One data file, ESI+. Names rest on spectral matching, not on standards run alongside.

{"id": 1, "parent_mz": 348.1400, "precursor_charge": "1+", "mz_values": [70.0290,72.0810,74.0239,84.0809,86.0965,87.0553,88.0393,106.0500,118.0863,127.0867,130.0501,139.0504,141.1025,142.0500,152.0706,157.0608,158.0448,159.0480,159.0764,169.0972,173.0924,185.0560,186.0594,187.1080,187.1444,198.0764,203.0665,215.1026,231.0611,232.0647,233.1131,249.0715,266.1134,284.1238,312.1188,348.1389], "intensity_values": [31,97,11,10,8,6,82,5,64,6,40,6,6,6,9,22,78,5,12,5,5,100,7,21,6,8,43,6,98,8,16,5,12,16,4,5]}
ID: Likely formula C13H21N3O8 ([M+H]+, ion C13H22N3O8+). RT = 0.4 min.
Annotated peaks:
  m/z 348.1389 C13H22N3O8+ precursor
  m/z 312.1188 C13H18N3O6+ loss of 2 H2O
  m/z 284.1238 C12H18N3O5+ loss of CH2O2 + H2O
  m/z 266.1134 C12H16N3O4+ loss of CH6O4
  m/z 249.0715 C8H13N2O7+ loss of C5H9NO
  m/z 233.1131 C9H17N2O5+ loss of C4H5NO3
  m/z 231.0611 C8H11N2O6+ loss of C5H11NO2
  m/z 215.1026 C9H15N2O4+ loss of C4H7NO4
  m/z 203.0665 C7H11N2O5+ loss of C6H11NO3
  m/z 198.0764 C9H12NO4+ loss of C4H10N2O4
  m/z 187.1444 C9H19N2O2+ loss of C4H3NO6
  m/z 187.1080 C8H15N2O3+ loss of C5H7NO5
  m/z 185.0560 C7H9N2O4+ loss of C6H13NO4
  m/z 173.0924 C7H13N2O3+ loss of C6H9NO5
  m/z 169.0972 C8H13N2O2+ loss of C5H9NO6
  m/z 159.0764 C6H11N2O3+ loss of C7H11NO5
  m/z 158.0448 C6H8NO4+ loss of C7H14N2O4
  m/z 157.0608 C6H9N2O3+ loss of C7H13NO5
  m/z 152.0706 C8H10NO2+ loss of C5H12N2O6
  m/z 142.0500 C6H8NO3+
  m/z 141.1025 C7H13N2O+
  m/z 139.0504 C6H7N2O2+
  m/z 130.0501 C5H8NO3+
  m/z 127.0867 C6H11N2O+
  m/z 118.0863 C5H12NO2+
  m/z 106.0500 C3H8NO3+
  m/z 88.0393 C3H6NO2+
  m/z 87.0553 C3H7N2O+
  m/z 86.0965 C5H12N+
  m/z 84.0809 C5H10N+
  m/z 74.0239 C2H4NO2+
  m/z 72.0810 C4H10N+
  m/z 70.0290 C3H4NO+
Structure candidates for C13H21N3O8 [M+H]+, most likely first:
  Asp-Asp-Val, CC(C)C(NC(=O)C(CC(=O)O)NC(=O)C(N)CC(=O)O)C(=O)O, p=0.47
  none of these, p=0.53

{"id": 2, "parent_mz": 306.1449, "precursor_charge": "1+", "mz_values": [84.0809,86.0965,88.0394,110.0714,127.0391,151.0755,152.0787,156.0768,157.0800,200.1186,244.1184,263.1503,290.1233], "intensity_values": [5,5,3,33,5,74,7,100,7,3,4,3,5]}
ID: Likely formula C15H19N3O4 ([M+H]+, ion C15H20N3O4+). Class: Carboxylic acids and derivatives. RT = 0.5 min.
Annotated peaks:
  m/z 156.0768 C6H10N3O2+ loss of C9H10O2
  m/z 151.0755 C9H11O2+ loss of C6H9N3O2
  m/z 127.0391 C6H7O3+ loss of C9H13N3O
  m/z 110.0714 C5H8N3+ loss of C10H12O4
  m/z 86.0965 C5H12N+
  m/z 84.0809 C5H10N+
Structure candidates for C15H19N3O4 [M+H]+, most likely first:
  COc1cc(C(C)NC(Cc2cnc[nH]2)C(=O)O)ccc1O (in silico), p=0.16
  none of these, p=0.84

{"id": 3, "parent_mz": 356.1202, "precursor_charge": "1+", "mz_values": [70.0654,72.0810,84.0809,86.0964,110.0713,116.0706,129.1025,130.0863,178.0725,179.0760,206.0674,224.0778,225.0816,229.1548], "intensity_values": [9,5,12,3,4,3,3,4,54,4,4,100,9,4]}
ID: Likely formula C13H17N5O7 ([M+H]+, ion C13H18N5O7+). RT = 0.5 min.
Annotated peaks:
  m/z 224.0778 C8H10N5O3+ loss of C5H8O4
  m/z 178.0725 C7H8N5O+ loss of C6H10O6
  m/z 84.0809 C5H10N+
  m/z 72.0810 C4H10N+
  m/z 70.0654 C4H8N+
Structure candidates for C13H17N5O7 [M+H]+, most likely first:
  CC(Nc1nc(O)c2ncn(C3OC(CO)C(O)C3O)c2n1)C(=O)O, p=0.39
  CC(C(=O)O)C12N=CN(C3OC(CO)C(O)C3O)C1=NC(=N)NC2=O, p=0.04
  none of these, p=0.57

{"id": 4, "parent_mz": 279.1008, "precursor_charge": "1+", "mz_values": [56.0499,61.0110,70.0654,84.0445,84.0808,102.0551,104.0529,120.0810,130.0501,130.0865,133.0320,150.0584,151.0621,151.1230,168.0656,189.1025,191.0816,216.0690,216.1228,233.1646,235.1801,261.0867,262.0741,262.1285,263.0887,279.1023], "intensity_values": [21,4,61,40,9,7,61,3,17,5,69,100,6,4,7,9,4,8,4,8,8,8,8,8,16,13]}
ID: Level 3: C10H18N2O5S | [M+H]+ | gamma-Glutamylmethionine or isomer | O=C(O)C(N)CCC(=O)NC(CCSC)C(=O)O. Class: Carboxylic acids and derivatives. RT = 0.5 min.
Annotated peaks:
  m/z 279.1023 C10H19N2O5S+ precursor
  m/z 262.0741 C10H16NO5S+ loss of NH3
  m/z 216.0690 C9H14NO3S+ loss of CH5NO2
  m/z 168.0656 C8H10NO3+ loss of C2H9NO2S
  m/z 150.0584 C5H12NO2S+ loss of C5H7NO3
  m/z 133.0320 C5H9O2S+ loss of C5H10N2O3
  m/z 130.0501 C5H8NO3+ loss of C5H11NO2S
  m/z 104.0529 C4H10NS+ loss of C6H9NO5
  m/z 102.0551 C4H8NO2+ loss of C6H11NO3S
  m/z 84.0445 C4H6NO+ loss of C6H13NO4S
  m/z 61.0110 C2H5S+
  m/z 56.0499 C3H6N+

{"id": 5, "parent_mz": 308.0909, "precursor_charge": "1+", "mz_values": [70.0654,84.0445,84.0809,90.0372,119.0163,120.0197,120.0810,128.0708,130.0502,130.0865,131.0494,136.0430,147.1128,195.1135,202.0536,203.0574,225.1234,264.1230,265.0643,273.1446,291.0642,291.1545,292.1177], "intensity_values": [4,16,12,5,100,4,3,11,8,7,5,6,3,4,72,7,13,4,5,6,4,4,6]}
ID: Likely formula C10H17N3O6S ([M+H]+, ion C10H18N3O6S+). RT = 0.6 min.
Annotated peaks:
  m/z 202.0536 C8H12NO3S+ loss of C2H6N2O3
  m/z 136.0430 C4H10NO2S+ loss of C6H8N2O4
  m/z 131.0494 C9H7O+ loss of CH11N3O5S
  m/z 130.0865 C6H12NO2+ loss of C4H6N2O4S
  m/z 130.0502 C5H8NO3+ loss of C5H10N2O3S
  m/z 128.0708 C6H10NO2+ loss of C4H8N2O4S
  m/z 119.0163 C4H7O2S+ loss of C6H11N3O4
  m/z 90.0372 C3H8NS+
  m/z 84.0809 C5H10N+
  m/z 84.0445 C4H6NO+
Structure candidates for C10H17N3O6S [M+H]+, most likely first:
  CSCC(NC(=O)CCC(NC(N)=O)C(=O)O)C(=O)O (in silico), p=0.14
  none of these, p=0.86

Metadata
Source: Homo sapiens
Mass spectrometer: Q Exactive
Study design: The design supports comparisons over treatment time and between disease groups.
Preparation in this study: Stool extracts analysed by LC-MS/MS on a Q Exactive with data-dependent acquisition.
Material: feces
Clinical group: Crohn's disease
Time: week 2
Project: Untargeted Metabolomics Samples UCSD
Repository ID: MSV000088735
